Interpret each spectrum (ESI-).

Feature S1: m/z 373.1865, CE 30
59.014:100[C2H3O2-] 87.009:33[C3H3O3-] 357.015:40 358.014:27
Assignment: Ion formula C18H29O8-; adduct and structure open. It comes off at 2.5 min.

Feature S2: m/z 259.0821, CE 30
55.909:14 57.035:14[C3H5O-] 59.014:59[C2H3O2-] 87.009:100[C3H3O3-] 99.046:14[C5H7O2-] 143.071:20[C7H11O3-]
Assignment: Ion formula C11H15O7-; adduct and structure open. It comes off at 2.6 min.

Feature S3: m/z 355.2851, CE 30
59.014:100[C2H3O2-] 85.886:31 92.070:31 355.284:74[C21H39O4- (precursor)]
Assignment: Ion formula C21H39O4-; adduct and structure open. It comes off at 2.6 min.

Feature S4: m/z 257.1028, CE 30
59.014:45[C2H3O2-] 73.029:50[C3H5O2-] 74.920:39 87.009:61[C3H3O3-] 99.045:43[C5H7O2-] 101.024:48[C4H5O3-] 119.023:44 153.093:72[C9H13O2-] 168.906:40 257.104:100[C12H17O6- (precursor)]
Assignment: Ion formula C12H17O6-; adduct and structure open. It comes off at 2.6 min.

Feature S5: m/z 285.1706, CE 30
59.014:100[C2H3O2-] 87.009:81[C3H3O3-] 195.870:42
Assignment: Ion formula C15H25O5-; adduct and structure open. It comes off at 2.5 min.

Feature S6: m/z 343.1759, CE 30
59.014:100[C2H3O2-] 87.009:13[C3H3O3-] 143.071:10[C7H11O3-]
Assignment: Ion formula C17H27O7-; adduct and structure open. It comes off at 2.5 min.

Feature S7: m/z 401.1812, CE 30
57.035:23[C3H5O-] 59.014:100[C2H3O2-] 87.009:31[C3H3O3-] 274.869:24
Assignment: Ion formula C19H29O9-; adduct and structure open. It comes off at 2.6 min.

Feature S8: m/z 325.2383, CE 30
84.896:45 281.213:81[C17H29O3-] 281.248:76[C18H33O2-] 325.237:100[C19H33O4- (precursor)]
Assignment: Ion formula C19H33O4-; adduct and structure open. It comes off at 2.6 min.

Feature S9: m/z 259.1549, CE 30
59.014:55[C2H3O2-] 73.030:14[C3H5O2-] 87.009:100[C3H3O3-] 97.066:23[C6H9O-] 143.072:15[C7H11O3-] 188.043:13 259.155:37[C13H23O5- (precursor)]
Assignment: Ion formula C13H23O5-; adduct and structure open. It comes off at 2.6 min.

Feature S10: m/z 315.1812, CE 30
59.014:100[C2H3O2-] 85.030:17[C4H5O2-] 87.009:37[C3H3O3-] 185.880:16 315.184:33[C16H27O6- (precursor)]
Assignment: Ion formula C16H27O6-; adduct and structure open. It comes off at 2.5 min.

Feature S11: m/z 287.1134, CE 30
59.014:100[C2H3O2-] 97.066:13[C6H9O-] 247.838:10 287.116:25[C13H19O7- (precursor)]
Assignment: Ion formula C13H19O7-; adduct and structure open. It comes off at 2.5 min.

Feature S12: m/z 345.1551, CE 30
59.014:100[C2H3O2-] 87.009:40[C3H3O3-] 113.061:19[C6H9O2-] 345.157:24[C16H25O8- (precursor)]
Assignment: Ion formula C16H25O8-; adduct and structure open. It comes off at 2.5 min.

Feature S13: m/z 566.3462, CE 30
61.988:4 242.080:3 267.233:100[C17H31O2-] 354.674:3 376.858:3 492.309:20[C24H47NO7P-] 493.995:3
Assignment: Ion formula C27H53NO9P-; adduct and structure open. Class: Glycerophospholipids. It comes off at 2.5 min.

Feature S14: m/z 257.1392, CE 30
59.014:47[C2H3O2-] 87.009:59[C3H3O3-] 97.066:28[C6H9O-] 139.077:35[C8H11O2-] 153.092:40[C9H13O2-] 155.071:32[C8H11O3-] 161.001:32 257.140:100[C13H21O5- (precursor)]
Assignment: Ion formula C13H21O5-; adduct and structure open. It comes off at 2.6 min.

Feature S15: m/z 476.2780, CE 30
59.014:5[C2H3O2-] 61.988:5 196.038:4 279.233:100[C18H31O2-] 476.277:6[C23H43NO7P- (precursor)]
Assignment: lysophosphatidylethanolamine; LPE 18:2; C23H44NO7P; [M-H]-. It comes off at 2.6 min.

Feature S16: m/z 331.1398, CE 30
59.014:100[C2H3O2-] 87.009:13[C3H3O3-] 113.061:10[C6H9O2-] 271.121:22
Assignment: Ion formula C15H23O8-; adduct and structure open. It comes off at 2.5 min.

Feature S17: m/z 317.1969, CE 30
57.034:20[C3H5O-] 59.014:100[C2H3O2-] 75.892:11 87.009:28[C3H3O3-] 99.045:49[C5H7O2-] 113.061:21[C6H9O2-] 234.978:14 235.975:21
Assignment: Ion formula C16H29O6-; adduct and structure open. It comes off at 2.6 min.

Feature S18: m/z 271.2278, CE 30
59.014:9[C2H3O2-] 87.009:10[C3H3O3-] 151.992:6 225.222:10[C15H29O-] 233.760:7 271.227:100[C16H31O3- (precursor)]
Assignment: Ion formula C16H31O3-; adduct and structure open. It comes off at 2.6 min.

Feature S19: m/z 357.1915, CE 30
59.014:100[C2H3O2-] 87.009:42[C3H3O3-] 215.088:33 357.192:67[C18H29O7- (precursor)]
Assignment: Ion formula C18H29O7-; adduct and structure open. It comes off at 2.5 min.

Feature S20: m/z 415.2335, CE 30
59.014:100[C2H3O2-] 87.009:29[C3H3O3-] 97.037:23 143.072:25[C7H11O3-] 368.026:24
Assignment: Ion formula C21H35O8-; adduct and structure open. It comes off at 2.6 min.

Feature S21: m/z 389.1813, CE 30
59.014:100[C2H3O2-] 99.046:10[C5H7O2-] 143.070:11[C7H11O3-] 225.909:10
Assignment: Ion formula C18H29O9-; adduct and structure open. It comes off at 2.6 min.

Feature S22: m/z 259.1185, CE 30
59.014:52[C2H3O2-] 68.051:15 87.009:100[C3H3O3-] 99.045:21[C5H7O2-] 127.041:17[C6H7O3-] 259.119:75[C12H19O6- (precursor)]
Assignment: C12H19O6-; most likely C12H20O6 as [M-H]-. No structure assigned. It comes off at 2.5 min.
Candidates for C12H20O6 [M-H]-, with the chance of each: 0.09 8-[(2S,4S)-2,4-dihydroxy-3-oxooxolan-2-yl]octanoic acid, O=C(O)CCCCCCCC1(O)OCC(O)C1=O | 0.05 CC(C)C(O)C(O)C(O)C(=O)C1(O)C(=O)C1(C)C | 0.86 something else

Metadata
MS platform: Thermo Orbitrap ID-X Tribrid
Study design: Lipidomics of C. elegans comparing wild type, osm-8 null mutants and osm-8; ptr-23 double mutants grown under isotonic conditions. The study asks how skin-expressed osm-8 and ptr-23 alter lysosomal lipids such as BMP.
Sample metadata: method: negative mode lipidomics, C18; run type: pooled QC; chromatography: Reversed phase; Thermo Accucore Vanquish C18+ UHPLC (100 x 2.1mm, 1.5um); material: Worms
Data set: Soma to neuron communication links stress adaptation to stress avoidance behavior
